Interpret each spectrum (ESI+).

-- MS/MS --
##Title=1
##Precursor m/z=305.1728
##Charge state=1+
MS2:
- MZ: 305.1724 h: 100.0 assignment: C18H25O4+ (precursor)
- MZ: 287.1625 h: 97.7 assignment: C18H23O3+ (loss of H2O)
- MZ: 269.1523 h: 26.8 assignment: C18H21O2+ (loss of 2 H2O)
- MZ: 259.1318 h: 31.1 assignment: C16H19O3+ (loss of C2H6O)
- MZ: 245.1519 h: 24.8 assignment: C16H21O2+ (loss of C2H4O2)
- MZ: 227.1416 h: 30.5 assignment: C16H19O+ (loss of C2H6O3)
- MZ: 207.1367 h: 35.3 assignment: C13H19O2+ (loss of C5H6O2)
- MZ: 199.1102 h: 31.0 assignment: C14H15O+
- MZ: 171.1158 h: 27.3 assignment: C13H15+
- MZ: 165.0901 h: 30.4 assignment: C10H13O2+
- MZ: 157.1003 h: 28.5 assignment: C12H13+
- MZ: 151.0746 h: 30.3 assignment: C9H11O2+
- MZ: 145.1004 h: 30.6 assignment: C11H13+
- MZ: 85.0281 h: 30.4 assignment: C4H5O2+
-> Ion formula C18H25O4+; adduct and structure open. Confidence 0.99. RT 380 s.
Structure candidates for C18H24O4 [M+H]+, most likely first: CC(C=CC1(O)C(C)=C(C2CC2)C(=O)CC1(C)C)=CC(=O)O: 7% | C=CCC1=C(C)C(O)(C=CC(C)=CC(=O)O)C(C)(C)CC1=O: 6% | none of these: 87%

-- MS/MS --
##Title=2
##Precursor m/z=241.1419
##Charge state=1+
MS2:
- MZ: 241.1414 h: 89.6 assignment: C13H21O4+ (precursor)
- MZ: 223.1313 h: 88.5 assignment: C13H19O3+ (loss of H2O)
- MZ: 205.1210 h: 79.4 assignment: C13H17O2+ (loss of 2 H2O)
- MZ: 181.1209 h: 46.9 assignment: C11H17O2+ (loss of C2H4O2)
- MZ: 181.0848 h: 44.6 assignment: C10H13O3+ (loss of C3H8O)
- MZ: 177.1263 h: 46.7 assignment: C12H17O+ (loss of CH2O2 + H2O)
- MZ: 165.0900 h: 40.1 assignment: C10H13O2+ (loss of C3H8O2)
- MZ: 163.1107 h: 88.9 assignment: C11H15O+ (loss of C2H6O3)
- MZ: 159.1158 h: 45.4 assignment: C12H15+ (loss of CH6O4)
- MZ: 125.0953 h: 78.1 assignment: C8H13O+
- MZ: 123.0796 h: 44.0 assignment: C8H11O+
- MZ: 121.1003 h: 49.8 assignment: C9H13+
- MZ: 119.0847 h: 47.3 assignment: C9H11+
- MZ: 107.0848 h: 100.0 assignment: C8H11+
-> Ion C13H21O4+, likely [M+H]+ of C13H20O4; structure open. Confidence 0.85. RT 324 s.

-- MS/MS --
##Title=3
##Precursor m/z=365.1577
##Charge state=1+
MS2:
- MZ: 365.1566 h: 100.0 assignment: C19H25O7+ (precursor)
- MZ: 347.1844 h: 30.1
- MZ: 347.1470 h: 63.0 assignment: C19H23O6+ (loss of H2O)
- MZ: 329.1732 h: 27.9
- MZ: 329.1365 h: 30.3 assignment: C19H21O5+ (loss of 2 H2O)
- MZ: 319.1527 h: 41.0 assignment: C18H23O5+ (loss of CH2O2)
- MZ: 301.1418 h: 50.0 assignment: C18H21O4+ (loss of CH2O2 + H2O)
- MZ: 287.1266 h: 30.6 assignment: C17H19O4+ (loss of C2H6O3)
- MZ: 273.1472 h: 31.7 assignment: C17H21O3+ (loss of C2H4O4)
- MZ: 259.1311 h: 30.9 assignment: C16H19O3+
- MZ: 245.1150 h: 26.6 assignment: C15H17O3+
- MZ: 241.1210 h: 34.0 assignment: C16H17O2+
- MZ: 135.0797 h: 34.3 assignment: C9H11O+
- MZ: 107.0849 h: 33.5 assignment: C8H11+
-> Ion C19H25O7+, likely [M+H]+ of C19H24O7; structure open. Confidence 0.86. RT 339 s.

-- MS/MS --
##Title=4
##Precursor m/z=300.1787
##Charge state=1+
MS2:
- MZ: 283.1515 h: 2.7
- MZ: 265.1418 h: 100.0 assignment: C15H21O4+ (loss of H2O + NH3)
- MZ: 223.1316 h: 30.7 assignment: C13H19O3+ (loss of C2H7NO2)
- MZ: 221.1160 h: 5.6 assignment: C13H17O3+ (loss of C2H9NO2)
- MZ: 203.1053 h: 7.5 assignment: C13H15O2+ (loss of C2H11NO3)
- MZ: 179.1054 h: 3.2
- MZ: 177.0899 h: 11.5
- MZ: 161.0951 h: 27.6 assignment: C11H13O+
- MZ: 155.1057 h: 11.5 assignment: C9H15O2+
- MZ: 147.0431 h: 6.8 assignment: C9H7O2+
- MZ: 135.0795 h: 11.4 assignment: C9H11O+
- MZ: 127.0745 h: 40.6 assignment: C7H11O2+
- MZ: 121.0639 h: 3.1
- MZ: 83.0487 h: 36.8 assignment: C5H7O+
-> Ion formula C15H26NO5+; adduct and structure open. Confidence 1.00. RT 362 s.

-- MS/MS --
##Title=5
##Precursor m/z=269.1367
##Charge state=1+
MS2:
- MZ: 251.1262 h: 32.4 assignment: C14H19O4+ (loss of H2O)
- MZ: 237.1108 h: 54.6 assignment: C13H17O4+ (loss of CH4O)
- MZ: 233.1159 h: 51.0 assignment: C14H17O3+ (loss of 2 H2O)
- MZ: 219.1008 h: 31.0 assignment: C13H15O3+ (loss of CH6O2)
- MZ: 209.1155 h: 61.3 assignment: C12H17O3+ (loss of C2H4O2)
- MZ: 195.1004 h: 30.1 assignment: C11H15O3+ (loss of C3H6O2)
- MZ: 191.1055 h: 70.8 assignment: C12H15O2+ (loss of C2H6O3)
- MZ: 177.0899 h: 55.3 assignment: C11H13O2+ (loss of C3H8O3)
- MZ: 165.0900 h: 100.0 assignment: C10H13O2+
- MZ: 149.0952 h: 35.2 assignment: C10H13O+
- MZ: 135.0795 h: 30.8 assignment: C9H11O+
- MZ: 121.1004 h: 31.5 assignment: C9H13+
- MZ: 111.0433 h: 35.4 assignment: C6H7O2+
- MZ: 93.0693 h: 29.6 assignment: C7H9+
-> Ion formula C14H21O5+; adduct and structure open. Confidence 1.00. RT 382 s.

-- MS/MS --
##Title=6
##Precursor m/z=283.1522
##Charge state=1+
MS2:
- MZ: 265.1418 h: 100.0 assignment: C15H21O4+ (loss of H2O)
- MZ: 223.1315 h: 79.5 assignment: C13H19O3+ (loss of C2H4O2)
- MZ: 221.1159 h: 11.3 assignment: C13H17O3+ (loss of C2H6O2)
- MZ: 205.1211 h: 12.9 assignment: C13H17O2+ (loss of C2H6O3)
- MZ: 203.1054 h: 14.1 assignment: C13H15O2+ (loss of C2H8O3)
- MZ: 179.1054 h: 14.1 assignment: C11H15O2+
- MZ: 177.0900 h: 26.1 assignment: C11H13O2+
- MZ: 161.0951 h: 71.5 assignment: C11H13O+
- MZ: 155.1057 h: 8.9 assignment: C9H15O2+
- MZ: 147.0431 h: 17.2 assignment: C9H7O2+
- MZ: 135.0795 h: 41.2 assignment: C9H11O+
- MZ: 127.0745 h: 66.4 assignment: C7H11O2+
- MZ: 121.0640 h: 10.2 assignment: C8H9O+
- MZ: 83.0488 h: 68.5 assignment: C5H7O+
-> Ion formula C15H23O5+; adduct and structure open. Confidence 1.00. RT 362 s.

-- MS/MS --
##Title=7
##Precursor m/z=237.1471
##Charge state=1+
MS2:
- MZ: 237.1471 h: 100.0 assignment: C14H21O3+ (precursor)
- MZ: 219.1366 h: 21.3 assignment: C14H19O2+ (loss of H2O)
- MZ: 205.0845 h: 9.0
- MZ: 191.1055 h: 12.3 assignment: C12H15O2+ (loss of C2H6O)
- MZ: 181.0848 h: 9.4 assignment: C10H13O3+ (loss of C4H8)
- MZ: 177.1262 h: 15.4 assignment: C12H17O+ (loss of C2H4O2)
- MZ: 177.0899 h: 23.1 assignment: C11H13O2+ (loss of C3H8O)
- MZ: 163.0744 h: 13.7 assignment: C10H11O2+ (loss of C4H10O)
- MZ: 159.1159 h: 20.2 assignment: C12H15+ (loss of C2H6O3)
- MZ: 159.0796 h: 7.6 assignment: C11H11O+ (loss of C3H10O2)
- MZ: 149.0952 h: 11.5 assignment: C10H13O+ (loss of C4H8O2)
- MZ: 135.0796 h: 12.3 assignment: C9H11O+
- MZ: 131.0847 h: 12.4 assignment: C10H11+
- MZ: 119.0848 h: 7.6 assignment: C9H11+
-> Ion C14H21O3+, likely [M+H]+ of C14H20O3; structure open. Confidence 0.86. RT 370 s.

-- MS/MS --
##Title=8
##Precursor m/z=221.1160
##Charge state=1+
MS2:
- MZ: 221.1154 h: 26.4 assignment: C13H17O3+ (precursor)
- MZ: 203.1046 h: 6.5 assignment: C13H15O2+ (loss of H2O)
- MZ: 179.1055 h: 7.9 assignment: C11H15O2+ (loss of C2H2O)
- MZ: 175.1107 h: 12.3 assignment: C12H15O+ (loss of CH2O2)
- MZ: 163.0744 h: 33.8 assignment: C10H11O2+ (loss of C3H6O)
- MZ: 161.0951 h: 11.2 assignment: C11H13O+ (loss of C2H4O2)
- MZ: 161.0588 h: 6.9 assignment: C10H9O2+ (loss of C3H8O)
- MZ: 137.0953 h: 100.0 assignment: C9H13O+ (loss of C4H4O2)
- MZ: 135.0796 h: 5.1 assignment: C9H11O+ (loss of C4H6O2)
- MZ: 133.1004 h: 5.3 assignment: C10H13+ (loss of C3H4O3)
- MZ: 133.0640 h: 5.5 assignment: C9H9O+ (loss of C4H8O2)
- MZ: 121.0641 h: 13.4 assignment: C8H9O+
- MZ: 95.0850 h: 22.4 assignment: C7H11+
- MZ: 85.0280 h: 15.6 assignment: C4H5O2+
-> Ion formula C13H17O3+; adduct and structure open. Confidence 1.00. RT 350 s.

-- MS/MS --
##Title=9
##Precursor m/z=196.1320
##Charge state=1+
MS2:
- MZ: 196.1320 h: 66.8 assignment: C11H18NO2+ (precursor)
- MZ: 178.1215 h: 100.0 assignment: C11H16NO+ (loss of H2O)
- MZ: 164.0690 h: 5.2
- MZ: 152.1059 h: 2.6
- MZ: 150.1264 h: 3.2
- MZ: 150.0902 h: 13.0 assignment: C9H12NO+ (loss of C2H6O)
- MZ: 136.0746 h: 3.7
- MZ: 133.0638 h: 2.7
- MZ: 131.9734 h: 5.1
- MZ: 122.0954 h: 3.6
- MZ: 113.9630 h: 8.6
- MZ: 107.0848 h: 3.3
- MZ: 105.0693 h: 3.0
- MZ: 94.0645 h: 2.7
-> Ion formula C11H18NO2+; adduct and structure open. Confidence 1.00. RT 340 s.

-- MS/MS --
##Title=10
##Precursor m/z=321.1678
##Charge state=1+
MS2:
- MZ: 321.1675 h: 100.0 assignment: C18H25O5+ (precursor)
- MZ: 303.1576 h: 48.9 assignment: C18H23O4+ (loss of H2O)
- MZ: 285.1469 h: 25.5 assignment: C18H21O3+ (loss of 2 H2O)
- MZ: 275.1627 h: 19.0 assignment: C17H23O3+ (loss of CH2O2)
- MZ: 261.1470 h: 23.0 assignment: C16H21O3+ (loss of C2H4O2)
- MZ: 257.1523 h: 27.4 assignment: C17H21O2+ (loss of CH2O2 + H2O)
- MZ: 243.1365 h: 24.1 assignment: C16H19O2+ (loss of C2H6O3)
- MZ: 219.1002 h: 23.9 assignment: C13H15O3+
- MZ: 215.1058 h: 19.5 assignment: C14H15O2+
- MZ: 173.0952 h: 19.1 assignment: C12H13O+
- MZ: 153.0901 h: 35.5 assignment: C9H13O2+
- MZ: 119.0847 h: 19.3 assignment: C9H11+
- MZ: 111.0798 h: 21.3 assignment: C7H11O+
- MZ: 107.0849 h: 19.0 assignment: C8H11+
-> Ion formula C18H25O5+; adduct and structure open. Confidence 1.00. RT 379 s.

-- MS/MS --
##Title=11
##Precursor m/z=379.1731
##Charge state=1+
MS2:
- MZ: 379.1722 h: 100.0 assignment: C20H27O7+ (precursor)
- MZ: 361.1630 h: 56.8 assignment: C20H25O6+ (loss of H2O)
- MZ: 361.1253 h: 24.7
- MZ: 343.1523 h: 37.5 assignment: C20H23O5+ (loss of 2 H2O)
- MZ: 333.1679 h: 26.2 assignment: C19H25O5+ (loss of CH2O2)
- MZ: 315.1574 h: 47.2 assignment: C19H23O4+ (loss of CH2O2 + H2O)
- MZ: 315.1208 h: 27.7 assignment: C18H19O5+ (loss of C2H8O2)
- MZ: 301.1423 h: 26.0 assignment: C18H21O4+ (loss of C2H6O3)
- MZ: 297.1470 h: 32.4 assignment: C19H21O3+ (loss of CH6O4)
- MZ: 255.1367 h: 25.6 assignment: C17H19O2+
- MZ: 241.1209 h: 24.7 assignment: C16H17O2+
- MZ: 227.1056 h: 25.6 assignment: C15H15O2+
- MZ: 171.1160 h: 26.9 assignment: C13H15+
- MZ: 109.0642 h: 25.0 assignment: C7H9O+
-> Ion C20H27O7+, likely [M+H]+ of C20H26O7; structure open. Confidence 0.92. RT 340 s.

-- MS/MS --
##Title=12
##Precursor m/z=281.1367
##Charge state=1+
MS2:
- MZ: 281.1371 h: 50.7 assignment: C15H21O5+ (precursor)
- MZ: 263.1261 h: 100.0 assignment: C15H19O4+ (loss of H2O)
- MZ: 249.1100 h: 17.7 assignment: C14H17O4+ (loss of CH4O)
- MZ: 245.1155 h: 17.9 assignment: C15H17O3+ (loss of 2 H2O)
- MZ: 235.1313 h: 22.6 assignment: C14H19O3+ (loss of CH2O2)
- MZ: 221.1156 h: 28.1 assignment: C13H17O3+ (loss of C2H4O2)
- MZ: 217.1211 h: 23.2 assignment: C14H17O2+ (loss of CH2O2 + H2O)
- MZ: 203.1054 h: 29.7 assignment: C13H15O2+ (loss of C2H6O3)
- MZ: 189.0896 h: 17.1 assignment: C12H13O2+ (loss of C3H8O3)
- MZ: 175.1105 h: 21.8 assignment: C12H15O+
- MZ: 161.0951 h: 18.4 assignment: C11H13O+
- MZ: 151.1107 h: 21.2 assignment: C10H15O+
- MZ: 135.0796 h: 17.5 assignment: C9H11O+
- MZ: 121.0640 h: 37.2 assignment: C8H9O+
-> Ion formula C15H21O5+; adduct and structure open. Confidence 1.00. RT 351 s.

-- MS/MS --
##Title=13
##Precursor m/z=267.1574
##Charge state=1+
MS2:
- MZ: 267.1575 h: 44.4 assignment: C15H23O4+ (precursor)
- MZ: 249.1472 h: 18.0 assignment: C15H21O3+ (loss of H2O)
- MZ: 249.1108 h: 15.8
- MZ: 207.1364 h: 22.6 assignment: C13H19O2+ (loss of C2H4O2)
- MZ: 207.1013 h: 19.4
- MZ: 189.0899 h: 16.2 assignment: C12H13O2+ (loss of C3H10O2)
- MZ: 161.0951 h: 37.6 assignment: C11H13O+
- MZ: 135.0795 h: 100.0 assignment: C9H11O+
- MZ: 133.1003 h: 19.0 assignment: C10H13+
- MZ: 133.0850 h: 50.4
- MZ: 133.0641 h: 15.9 assignment: C9H9O+
- MZ: 107.0485 h: 15.6 assignment: C7H7O+
- MZ: 105.0692 h: 15.2 assignment: C8H9+
- MZ: 89.0592 h: 77.4
-> Ion formula C15H23O4+; adduct and structure open. Confidence 1.00. RT 356 s.

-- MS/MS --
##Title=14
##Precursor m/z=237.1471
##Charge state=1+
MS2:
- MZ: 237.1466 h: 75.9 assignment: C14H21O3+ (precursor)
- MZ: 219.1367 h: 100.0 assignment: C14H19O2+ (loss of H2O)
- MZ: 219.1030 h: 16.9
- MZ: 191.1418 h: 30.8 assignment: C13H19O+ (loss of CH2O2)
- MZ: 191.1055 h: 19.9 assignment: C12H15O2+ (loss of C2H6O)
- MZ: 177.1262 h: 56.6 assignment: C12H17O+ (loss of C2H4O2)
- MZ: 177.0895 h: 22.4 assignment: C11H13O2+ (loss of C3H8O)
- MZ: 173.1315 h: 50.4 assignment: C13H17+ (loss of CH2O2 + H2O)
- MZ: 159.1160 h: 14.5 assignment: C12H15+ (loss of C2H6O3)
- MZ: 149.0953 h: 14.6 assignment: C10H13O+ (loss of C4H8O2)
- MZ: 145.1003 h: 23.4 assignment: C11H13+ (loss of C3H8O3)
- MZ: 135.0796 h: 14.9 assignment: C9H11O+
- MZ: 131.0847 h: 22.1 assignment: C10H11+
- MZ: 107.0849 h: 15.7 assignment: C8H11+
-> Level 3: related to the [M+H]+ ion of parthenolide, C=C1C(=O)OC2C1CCC(C)=CCCC1(C)OC21, with -C (-12.0000 Da). Likely C14H20O3, observed as [M+H]+. The formula is firmer than the structure. RT 342 s.

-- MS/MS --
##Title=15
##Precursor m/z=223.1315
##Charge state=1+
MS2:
- MZ: 223.1312 h: 100.0 assignment: C13H19O3+ (precursor)
- MZ: 205.1210 h: 47.2 assignment: C13H17O2+ (loss of H2O)
- MZ: 205.0484 h: 16.7
- MZ: 177.1261 h: 20.0 assignment: C12H17O+ (loss of CH2O2)
- MZ: 167.0692 h: 25.3 assignment: C9H11O3+ (loss of C4H8)
- MZ: 165.0900 h: 16.5 assignment: C10H13O2+ (loss of C3H6O)
- MZ: 163.1107 h: 49.5 assignment: C11H15O+ (loss of C2H4O2)
- MZ: 163.0742 h: 22.8 assignment: C10H11O2+ (loss of C3H8O)
- MZ: 159.1158 h: 18.8 assignment: C12H15+ (loss of CH2O2 + H2O)
- MZ: 149.0588 h: 16.3 assignment: C9H9O2+ (loss of C4H10O)
- MZ: 145.1003 h: 21.9 assignment: C11H13+ (loss of C2H6O3)
- MZ: 135.0795 h: 20.3 assignment: C9H11O+ (loss of C4H8O2)
- MZ: 121.1004 h: 18.7 assignment: C9H13+
- MZ: 107.0849 h: 24.4 assignment: C8H11+
-> Ion formula C13H19O3+; adduct and structure open. Confidence 1.00. RT 325 s.

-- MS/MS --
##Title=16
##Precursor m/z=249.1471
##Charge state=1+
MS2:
- MZ: 249.1469 h: 100.0 assignment: C15H21O3+ (precursor)
- MZ: 231.1364 h: 19.5 assignment: C15H19O2+ (loss of H2O)
- MZ: 213.1260 h: 6.8 assignment: C15H17O+ (loss of 2 H2O)
- MZ: 193.0847 h: 8.7 assignment: C11H13O3+ (loss of C4H8)
- MZ: 189.1261 h: 6.9 assignment: C13H17O+ (loss of C2H4O2)
- MZ: 189.0899 h: 9.9 assignment: C12H13O2+ (loss of C3H8O)
- MZ: 175.0742 h: 11.7 assignment: C11H11O2+ (loss of C4H10O)
- MZ: 171.1158 h: 5.7 assignment: C13H15+ (loss of C2H6O3)
- MZ: 161.0951 h: 8.1 assignment: C11H13O+ (loss of C4H8O2)
- MZ: 151.0745 h: 6.8 assignment: C9H11O2+ (loss of C6H10O)
- MZ: 147.0795 h: 6.8 assignment: C10H11O+
- MZ: 137.0588 h: 5.2 assignment: C8H9O2+
- MZ: 119.0848 h: 5.6 assignment: C9H11+
- MZ: 109.0278 h: 44.6 assignment: C6H5O2+
-> Ion C15H21O3+, likely [M+H]+ of C15H20O3; structure open. Confidence 0.83. RT 378 s.

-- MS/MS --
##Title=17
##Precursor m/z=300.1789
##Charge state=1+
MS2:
- MZ: 283.1521 h: 4.7 assignment: C15H23O5+ (loss of NH3)
- MZ: 268.1528 h: 60.7 assignment: C14H22NO4+ (loss of CH4O)
- MZ: 265.1418 h: 9.3 assignment: C15H21O4+ (loss of H2O + NH3)
- MZ: 250.1423 h: 100.0 assignment: C14H20NO3+ (loss of CH6O2)
- MZ: 247.1314 h: 3.8
- MZ: 236.1261 h: 3.7
- MZ: 223.1312 h: 3.7
- MZ: 218.1163 h: 5.7 assignment: C13H16NO2+ (loss of C2H10O3)
- MZ: 205.1212 h: 3.6
- MZ: 190.1212 h: 11.8 assignment: C12H16NO+
- MZ: 183.1006 h: 7.0 assignment: C10H15O3+
- MZ: 179.1055 h: 3.9
- MZ: 152.0695 h: 9.3 assignment: C8H10NO2+
- MZ: 147.0794 h: 4.4 assignment: C10H11O+
-> Ion formula C15H26NO5+; adduct and structure open. Confidence 1.00. RT 349 s.

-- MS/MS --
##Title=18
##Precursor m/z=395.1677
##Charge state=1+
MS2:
- MZ: 395.1684 h: 100.0 assignment: C20H27O8+ (precursor)
- MZ: 377.1573 h: 78.4 assignment: C20H25O7+ (loss of H2O)
- MZ: 359.1468 h: 63.4 assignment: C20H23O6+ (loss of 2 H2O)
- MZ: 349.1631 h: 46.5 assignment: C19H25O6+ (loss of CH2O2)
- MZ: 331.1522 h: 83.8 assignment: C19H23O5+ (loss of CH2O2 + H2O)
- MZ: 317.1374 h: 46.0 assignment: C18H21O5+ (loss of C2H6O3)
- MZ: 313.1414 h: 55.2 assignment: C19H21O4+ (loss of CH6O4)
- MZ: 285.1470 h: 48.1 assignment: C18H21O3+
- MZ: 271.1315 h: 51.5 assignment: C17H19O3+
- MZ: 257.1158 h: 47.1 assignment: C16H17O3+
- MZ: 243.1361 h: 42.3 assignment: C16H19O2+
- MZ: 215.1055 h: 47.9 assignment: C14H15O2+
- MZ: 109.0643 h: 48.1 assignment: C7H9O+
- MZ: 95.0486 h: 42.9 assignment: C6H7O+
-> Ion C20H27O8+, likely [M+H]+ of C20H26O8; structure open. Confidence 0.85. RT 340 s.

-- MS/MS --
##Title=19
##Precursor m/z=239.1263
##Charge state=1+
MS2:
- MZ: 239.1263 h: 100.0 assignment: C13H19O4+ (precursor)
- MZ: 221.1160 h: 88.0 assignment: C13H17O3+ (loss of H2O)
- MZ: 179.1055 h: 95.5 assignment: C11H15O2+ (loss of C2H4O2)
- MZ: 161.0951 h: 65.0 assignment: C11H13O+ (loss of C2H6O3)
- MZ: 151.0381 h: 46.4 assignment: C8H7O3+ (loss of C5H12O)
- MZ: 139.0744 h: 46.9 assignment: C8H11O2+
- MZ: 137.0952 h: 89.3 assignment: C9H13O+
- MZ: 133.1003 h: 39.8 assignment: C10H13+
- MZ: 125.0953 h: 95.9 assignment: C8H13O+
- MZ: 123.0433 h: 42.4 assignment: C7H7O2+
- MZ: 107.0848 h: 50.9 assignment: C8H11+
- MZ: 97.0642 h: 41.0 assignment: C6H9O+
- MZ: 95.0849 h: 47.1 assignment: C7H11+
- MZ: 85.0280 h: 82.5 assignment: C4H5O2+
-> Ion C13H19O4+, likely [M+H]+ of C13H18O4; structure open. Confidence 0.96. RT 356 s.

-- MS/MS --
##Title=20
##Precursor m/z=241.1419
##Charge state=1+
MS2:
- MZ: 241.1416 h: 49.0 assignment: C13H21O4+ (precursor)
- MZ: 223.1314 h: 75.0 assignment: C13H19O3+ (loss of H2O)
- MZ: 205.1210 h: 79.2 assignment: C13H17O2+ (loss of 2 H2O)
- MZ: 181.1210 h: 57.4 assignment: C11H17O2+ (loss of C2H4O2)
- MZ: 177.1262 h: 42.2 assignment: C12H17O+ (loss of CH2O2 + H2O)
- MZ: 165.0899 h: 38.0 assignment: C10H13O2+ (loss of C3H8O2)
- MZ: 163.1107 h: 81.2 assignment: C11H15O+ (loss of C2H6O3)
- MZ: 159.1158 h: 43.4 assignment: C12H15+ (loss of CH6O4)
- MZ: 147.0795 h: 27.0 assignment: C10H11O+ (loss of C3H10O3)
- MZ: 125.0953 h: 92.4 assignment: C8H13O+
- MZ: 123.0796 h: 45.7 assignment: C8H11O+
- MZ: 121.1003 h: 35.6 assignment: C9H13+
- MZ: 119.0847 h: 42.0 assignment: C9H11+
- MZ: 107.0848 h: 100.0 assignment: C8H11+
-> Ion C13H21O4+, likely [M+H]+ of C13H20O4; structure open. Confidence 0.86. RT 310 s.

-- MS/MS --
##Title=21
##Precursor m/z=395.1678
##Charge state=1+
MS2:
- MZ: 395.1664 h: 100.0 assignment: C20H27O8+ (precursor)
- MZ: 377.1575 h: 46.2 assignment: C20H25O7+ (loss of H2O)
- MZ: 359.1473 h: 28.4 assignment: C20H23O6+ (loss of 2 H2O)
- MZ: 331.1524 h: 44.5 assignment: C19H23O5+ (loss of CH2O2 + H2O)
- MZ: 317.1365 h: 29.1 assignment: C18H21O5+ (loss of C2H6O3)
- MZ: 313.1419 h: 26.1 assignment: C19H21O4+ (loss of CH6O4)
- MZ: 299.1264 h: 31.3 assignment: C18H19O4+ (loss of C2H8O4)
- MZ: 285.1472 h: 29.2 assignment: C18H21O3+
- MZ: 271.1317 h: 30.0 assignment: C17H19O3+
- MZ: 173.0950 h: 28.3 assignment: C12H13O+
- MZ: 157.1004 h: 26.7 assignment: C12H13+
- MZ: 119.0850 h: 25.7 assignment: C9H11+
- MZ: 107.0851 h: 25.0 assignment: C8H11+
- MZ: 95.0486 h: 24.9 assignment: C6H7O+
-> Ion C20H27O8+, likely [M+H]+ of C20H26O8; structure open. Confidence 0.84. RT 359 s.
Structure candidates for C20H26O8 [M+H]+, most likely first: COC1=C(C)C2(O)CC(=O)OC3CC4CC(O)C(O)C(=O)C4(C)C(C1=O)C32C (in silico): 7% | Glaucarubolone, CC1=CC(=O)C(O)C2(C)C1CC1OC(=O)C(O)C3C(C)C(O)C4(O)OCC13C42: 4% | CC1COC2C(O)C34C5CC(C(C)(C)C)C36CC(=O)OC6OC4(C(=O)O5)C12O: 4% | CC=C1C(=O)OC2(C)CC3OC(=O)C(COC)C34OC12CCC(C)(O)CC4=O: 3% | none of these: 82%

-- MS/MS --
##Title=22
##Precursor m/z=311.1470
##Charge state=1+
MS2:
- MZ: 311.1468 h: 53.8 assignment: C16H23O6+ (precursor)
- MZ: 293.1367 h: 16.8 assignment: C16H21O5+ (loss of H2O)
- MZ: 265.1418 h: 100.0 assignment: C15H21O4+ (loss of CH2O2)
- MZ: 261.1110 h: 19.5 assignment: C15H17O4+ (loss of CH6O2)
- MZ: 251.1262 h: 19.7
- MZ: 233.1159 h: 86.2 assignment: C14H17O3+ (loss of C2H6O3)
- MZ: 215.1056 h: 29.9 assignment: C14H15O2+ (loss of C2H8O4)
- MZ: 205.1211 h: 50.1 assignment: C13H17O2+
- MZ: 191.1056 h: 24.5 assignment: C12H15O2+
- MZ: 187.1105 h: 26.8 assignment: C13H15O+
- MZ: 173.0950 h: 21.8 assignment: C12H13O+
- MZ: 119.0849 h: 16.3 assignment: C9H11+
- MZ: 97.0642 h: 18.3 assignment: C6H9O+
- MZ: 83.0488 h: 16.9 assignment: C5H7O+
-> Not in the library, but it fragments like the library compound (COC(=O)C1=CC(O)C23OOC1CC2(C)CCC3C(C)C) offset by +13.9793 = +O -H2. Formula C16H22O6, [M+H]+. The link is tentative. RT 380 s.

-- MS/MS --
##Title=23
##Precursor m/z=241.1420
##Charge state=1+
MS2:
- MZ: 241.1409 h: 20.0 assignment: C13H21O4+ (precursor)
- MZ: 223.1315 h: 47.3 assignment: C13H19O3+ (loss of H2O)
- MZ: 205.1211 h: 18.3 assignment: C13H17O2+ (loss of 2 H2O)
- MZ: 181.1209 h: 23.3 assignment: C11H17O2+ (loss of C2H4O2)
- MZ: 181.0849 h: 46.6 assignment: C10H13O3+ (loss of C3H8O)
- MZ: 163.1107 h: 20.2 assignment: C11H15O+ (loss of C2H6O3)
- MZ: 163.0744 h: 14.7 assignment: C10H11O2+ (loss of C3H10O2)
- MZ: 153.0901 h: 13.1 assignment: C9H13O2+ (loss of C4H8O2)
- MZ: 139.0745 h: 18.2 assignment: C8H11O2+
- MZ: 135.0795 h: 13.1 assignment: C9H11O+
- MZ: 121.1004 h: 14.6 assignment: C9H13+
- MZ: 109.1005 h: 100.0 assignment: C8H13+
- MZ: 85.0644 h: 12.9 assignment: C5H9O+
- MZ: 85.0280 h: 50.2 assignment: C4H5O2+
-> Ion C13H21O4+, likely [M+H]+ of C13H20O4; structure open. Confidence 0.82. RT 339 s.

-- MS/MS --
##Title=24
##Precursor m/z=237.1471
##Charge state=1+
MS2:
- MZ: 237.1470 h: 100.0 assignment: C14H21O3+ (precursor)
- MZ: 219.1366 h: 9.0 assignment: C14H19O2+ (loss of H2O)
- MZ: 181.0847 h: 16.0 assignment: C10H13O3+ (loss of C4H8)
- MZ: 177.1261 h: 9.0 assignment: C12H17O+ (loss of C2H4O2)
- MZ: 163.0742 h: 9.3 assignment: C10H11O2+ (loss of C4H10O)
- MZ: 159.1158 h: 27.3 assignment: C12H15+ (loss of C2H6O3)
- MZ: 139.0744 h: 3.6 assignment: C8H11O2+ (loss of C6H10O)
- MZ: 137.0588 h: 5.7 assignment: C8H9O2+
- MZ: 135.0795 h: 5.4 assignment: C9H11O+
- MZ: 131.0847 h: 3.7 assignment: C10H11+
- MZ: 121.0640 h: 5.4 assignment: C8H9O+
- MZ: 109.0641 h: 4.9 assignment: C7H9O+
- MZ: 99.0434 h: 4.0 assignment: C5H7O2+
- MZ: 93.0693 h: 3.5 assignment: C7H9+
-> Ion C14H21O3+, likely [M+H]+ of C14H20O3; structure open. Confidence 0.90. RT 351 s.

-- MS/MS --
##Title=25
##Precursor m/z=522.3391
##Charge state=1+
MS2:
- MZ: 522.3404 h: 100.0 assignment: C29H48NO7+ (precursor)
- MZ: 504.3292 h: 22.8 assignment: C29H46NO6+ (loss of H2O)
- MZ: 486.3288 h: 4.8
- MZ: 434.3239 h: 22.0 assignment: C26H44NO4+ (loss of C3H4O3)
- MZ: 416.3137 h: 6.8 assignment: C26H42NO3+
- MZ: 135.0796 h: 1.9
- MZ: 133.1004 h: 2.0
- MZ: 110.0958 h: 58.8 assignment: C7H12N+
- MZ: 109.0640 h: 2.4 assignment: C7H9O+
- MZ: 95.0850 h: 2.1
- MZ: 95.0486 h: 1.9
- MZ: 93.0694 h: 4.0 assignment: C7H9+
- MZ: 81.0695 h: 2.5 assignment: C6H9+
- MZ: 81.0331 h: 2.6 assignment: C5H5O+
-> Ion formula C29H48NO7+; adduct and structure open. Confidence 0.99. RT 348 s.

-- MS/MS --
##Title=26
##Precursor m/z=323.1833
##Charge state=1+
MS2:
- MZ: 323.1832 h: 74.6 assignment: C18H27O5+ (precursor)
- MZ: 305.1729 h: 19.8 assignment: C18H25O4+ (loss of H2O)
- MZ: 305.1365 h: 11.2
- MZ: 259.1315 h: 8.0 assignment: C16H19O3+ (loss of C2H8O2)
- MZ: 255.2133 h: 12.8
- MZ: 235.1316 h: 100.0 assignment: C14H19O3+ (loss of C4H8O2)
- MZ: 222.0748 h: 9.6
- MZ: 217.1211 h: 10.8 assignment: C14H17O2+
- MZ: 207.1366 h: 11.6 assignment: C13H19O2+
- MZ: 189.1263 h: 11.1 assignment: C13H17O+
- MZ: 175.1106 h: 8.8 assignment: C12H15O+
- MZ: 161.0950 h: 9.7 assignment: C11H13O+
- MZ: 151.0744 h: 20.4 assignment: C9H11O2+
- MZ: 118.0855 h: 8.6
-> Ion formula C18H27O5+; adduct and structure open. Confidence 1.00. RT 359 s.

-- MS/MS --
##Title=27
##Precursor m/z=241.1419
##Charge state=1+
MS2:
- MZ: 223.1315 h: 100.0 assignment: C13H19O3+ (loss of H2O)
- MZ: 205.1210 h: 56.6 assignment: C13H17O2+ (loss of 2 H2O)
- MZ: 181.1210 h: 59.7 assignment: C11H17O2+ (loss of C2H4O2)
- MZ: 181.0844 h: 58.1 assignment: C10H13O3+ (loss of C3H8O)
- MZ: 165.0900 h: 69.4 assignment: C10H13O2+ (loss of C3H8O2)
- MZ: 163.1107 h: 82.4 assignment: C11H15O+ (loss of C2H6O3)
- MZ: 147.1159 h: 62.7 assignment: C11H15+ (loss of C2H6O4)
- MZ: 145.1002 h: 57.9 assignment: C11H13+ (loss of C2H8O4)
- MZ: 125.0952 h: 61.7 assignment: C8H13O+
- MZ: 123.0796 h: 60.9 assignment: C8H11O+
- MZ: 121.1004 h: 98.3 assignment: C9H13+
- MZ: 109.1005 h: 80.0 assignment: C8H13+
- MZ: 107.0848 h: 85.0 assignment: C8H11+
- MZ: 95.0849 h: 55.1 assignment: C7H11+
-> Ion C13H21O4+, likely [M+H]+ of C13H20O4; structure open. Confidence 0.86. RT 345 s.

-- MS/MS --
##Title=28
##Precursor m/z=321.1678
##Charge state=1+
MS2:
- MZ: 321.1676 h: 100.0 assignment: C18H25O5+ (precursor)
- MZ: 303.1576 h: 73.9 assignment: C18H23O4+ (loss of H2O)
- MZ: 303.1216 h: 23.8
- MZ: 285.1472 h: 31.4 assignment: C18H21O3+ (loss of 2 H2O)
- MZ: 275.1627 h: 39.2 assignment: C17H23O3+ (loss of CH2O2)
- MZ: 261.1464 h: 29.6 assignment: C16H21O3+ (loss of C2H4O2)
- MZ: 257.1518 h: 36.6 assignment: C17H21O2+ (loss of CH2O2 + H2O)
- MZ: 243.1367 h: 32.1 assignment: C16H19O2+ (loss of C2H6O3)
- MZ: 215.1057 h: 25.4 assignment: C14H15O2+
- MZ: 187.1106 h: 28.3 assignment: C13H15O+
- MZ: 171.1159 h: 24.1 assignment: C13H15+
- MZ: 159.1161 h: 24.3 assignment: C12H15+
- MZ: 145.1004 h: 27.5 assignment: C11H13+
- MZ: 107.0849 h: 24.5 assignment: C8H11+
-> Ion C18H25O5+, likely [M+H]+ of C18H24O5; structure open. Confidence 0.88. RT 369 s.

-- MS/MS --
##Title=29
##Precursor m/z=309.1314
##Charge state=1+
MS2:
- MZ: 309.1301 h: 100.0 assignment: C16H21O6+ (precursor)
- MZ: 291.1574 h: 39.8
- MZ: 291.1212 h: 52.2 assignment: C16H19O5+ (loss of H2O)
- MZ: 263.1264 h: 37.2 assignment: C15H19O4+ (loss of CH2O2)
- MZ: 249.1101 h: 28.3 assignment: C14H17O4+ (loss of C2H4O2)
- MZ: 245.1155 h: 35.1 assignment: C15H17O3+ (loss of CH2O2 + H2O)
- MZ: 231.1000 h: 42.3 assignment: C14H15O3+ (loss of C2H6O3)
- MZ: 217.1210 h: 34.1 assignment: C14H17O2+ (loss of C2H4O4)
- MZ: 203.1052 h: 41.8 assignment: C13H15O2+
- MZ: 189.0896 h: 42.2 assignment: C12H13O2+
- MZ: 161.0952 h: 35.0 assignment: C11H13O+
- MZ: 155.0694 h: 50.8 assignment: C8H11O3+
- MZ: 147.0797 h: 28.8 assignment: C10H11O+
- MZ: 109.0642 h: 28.3 assignment: C7H9O+
-> Ion formula C16H21O6+; adduct and structure open. Confidence 1.00. RT 339 s.

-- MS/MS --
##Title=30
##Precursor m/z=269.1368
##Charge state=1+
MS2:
- MZ: 237.1108 h: 100.0 assignment: C13H17O4+ (loss of CH4O)
- MZ: 209.1159 h: 70.6 assignment: C12H17O3+ (loss of C2H4O2)
- MZ: 205.0847 h: 80.6 assignment: C12H13O3+ (loss of C2H8O2)
- MZ: 191.1055 h: 80.5 assignment: C12H15O2+ (loss of C2H6O3)
- MZ: 181.1210 h: 13.8 assignment: C11H17O2+ (loss of C3H4O3)
- MZ: 177.0900 h: 98.3 assignment: C11H13O2+ (loss of C3H8O3)
- MZ: 163.0744 h: 15.7 assignment: C10H11O2+
- MZ: 159.0796 h: 26.0 assignment: C11H11O+
- MZ: 149.0952 h: 21.5 assignment: C10H13O+
- MZ: 135.1160 h: 19.1 assignment: C10H15+
- MZ: 131.0847 h: 21.9 assignment: C10H11+
- MZ: 121.1004 h: 13.8 assignment: C9H13+
- MZ: 117.0691 h: 14.9 assignment: C9H9+
- MZ: 111.0434 h: 34.7 assignment: C6H7O2+
-> Ion formula C14H21O5+; adduct and structure open. Confidence 1.00. RT 369 s.

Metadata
Source given for the study: environmental samples
Instrument: Q Exactive
Preparation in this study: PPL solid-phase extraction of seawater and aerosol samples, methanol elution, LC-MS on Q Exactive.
Sample: material: seawater dissolved organic matter; extract: PPL solid-phase extraction, methanol elution; time: bloom 3
Data set: IIN - MART2018 Sea Spray Aerosol
Tags: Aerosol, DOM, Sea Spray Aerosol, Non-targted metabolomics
